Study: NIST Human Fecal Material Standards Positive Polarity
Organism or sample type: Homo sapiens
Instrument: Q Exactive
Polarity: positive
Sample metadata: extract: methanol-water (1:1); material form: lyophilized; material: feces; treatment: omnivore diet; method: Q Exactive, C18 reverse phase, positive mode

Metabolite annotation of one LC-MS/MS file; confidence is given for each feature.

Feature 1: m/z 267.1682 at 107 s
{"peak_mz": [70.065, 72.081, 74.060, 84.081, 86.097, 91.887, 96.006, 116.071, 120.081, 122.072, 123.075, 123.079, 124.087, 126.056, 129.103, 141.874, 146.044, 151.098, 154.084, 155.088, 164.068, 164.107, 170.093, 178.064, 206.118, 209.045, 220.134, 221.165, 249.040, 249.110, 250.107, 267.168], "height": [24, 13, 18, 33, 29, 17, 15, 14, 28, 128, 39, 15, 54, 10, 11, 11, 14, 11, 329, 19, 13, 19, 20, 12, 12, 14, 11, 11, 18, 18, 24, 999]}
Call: C12H24N2NaO3+; most likely C12H24N2O3 as [M+Na]+. No structure assigned. Class: Carboxylic acids and derivatives.
Peak formulas, by exact mass: 70.065 C4H8N+; 72.081 C4H10N+; 74.060 C3H8NO+; 84.081 C5H10N+; 86.097 C5H12N+; 96.006 C2H3NNaO2+; 116.071 C5H10NO2+; 120.081 C8H10N+; 123.079 C6H12NaO+; 154.084 C6H13NNaO2+; 164.107 C10H14NO+; 267.168 C12H24N2NaO3+ (precursor)
Chance of each structure for C12H24N2O3 [M+Na]+: 23% Leucylleucine, CC(C)CC(N)C(=O)NC(CC(C)C)C(=O)O; 10% H-Ile-Leu-OH, CCC(C)C(N)C(=O)NC(CC(C)C)C(=O)O; 8% Isoleucylisoleucine, CCC(C)C(N)C(=O)NC(C(=O)O)C(C)CC; 4% H-Leu-Ile-OH, CCC(C)C(NC(=O)C(N)CC(C)C)C(=O)O; 55% not listed

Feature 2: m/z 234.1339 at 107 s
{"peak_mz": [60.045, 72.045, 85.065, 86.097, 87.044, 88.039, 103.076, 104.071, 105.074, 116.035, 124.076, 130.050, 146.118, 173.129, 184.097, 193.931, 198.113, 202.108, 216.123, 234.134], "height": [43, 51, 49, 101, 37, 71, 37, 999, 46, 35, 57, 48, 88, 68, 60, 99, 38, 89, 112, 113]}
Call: Ion formula C10H20NO5+; adduct and structure open. Class: Carboxylic acids and derivatives.
Peak formulas, by exact mass: 60.045 C2H6NO+; 72.045 C3H6NO+; 85.065 C5H9O+; 86.097 C5H12N+; 88.039 C3H6NO2+; 104.071 C4H10NO2+; 124.076 C7H10NO+; 130.050 C5H8NO3+; 146.118 C7H16NO2+ loss of C3H4O3; 184.097 C9H14NO3+ loss of CH6O2; 202.108 C9H16NO4+ loss of CH4O; 216.123 C10H18NO4+ loss of H2O; 234.134 C10H20NO5+ (precursor)

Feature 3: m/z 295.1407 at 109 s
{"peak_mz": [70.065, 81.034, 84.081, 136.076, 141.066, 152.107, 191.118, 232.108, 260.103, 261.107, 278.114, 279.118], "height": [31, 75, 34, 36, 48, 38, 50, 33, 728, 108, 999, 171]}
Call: C13H19N4O4+; most likely C13H15N3O4 as [M+NH4]+. No structure assigned.
Peak formulas, by exact mass: 81.034 C5H5O+; 141.066 C6H9N2O2+; 191.118 C11H15N2O+; 260.103 C13H14N3O3+ loss of H2O + NH3; 278.114 C13H16N3O4+ loss of NH3

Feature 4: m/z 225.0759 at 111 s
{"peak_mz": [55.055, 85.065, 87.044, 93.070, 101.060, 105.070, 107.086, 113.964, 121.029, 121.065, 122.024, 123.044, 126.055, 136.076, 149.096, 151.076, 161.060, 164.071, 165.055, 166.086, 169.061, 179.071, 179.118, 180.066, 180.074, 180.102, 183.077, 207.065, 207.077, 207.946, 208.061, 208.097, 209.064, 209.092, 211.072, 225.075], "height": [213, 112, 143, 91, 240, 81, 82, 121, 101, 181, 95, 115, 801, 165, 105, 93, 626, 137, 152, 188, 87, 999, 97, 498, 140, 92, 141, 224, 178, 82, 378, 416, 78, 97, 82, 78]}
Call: C11H13O5+; most likely C11H12O5 as [M+H]+. No structure assigned.
Peak formulas, by exact mass: 55.055 C4H7+; 85.065 C5H9O+; 87.044 C4H7O2+; 93.070 C7H9+; 101.060 C5H9O2+; 105.070 C8H9+; 107.086 C8H11+; 121.029 C7H5O2+; 121.065 C8H9O+; 123.044 C7H7O2+; 151.076 C9H11O2+ loss of C2H2O3; 161.060 C10H9O2+ loss of CH2O2 + H2O; 165.055 C9H9O3+ loss of C2H4O2; 179.071 C10H11O3+ loss of CH2O2; 207.065 C11H11O4+ loss of H2O; 225.075 C11H13O5+ (precursor)

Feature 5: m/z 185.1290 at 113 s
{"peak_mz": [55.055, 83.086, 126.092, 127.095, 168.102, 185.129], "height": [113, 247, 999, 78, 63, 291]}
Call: Ion formula C9H17N2O2+; adduct and structure open.
Peak formulas, by exact mass: 55.055 C4H7+; 83.086 C6H11+; 126.092 C7H12NO+ loss of C2H5NO; 168.102 C9H14NO2+ loss of NH3; 185.129 C9H17N2O2+ (precursor)
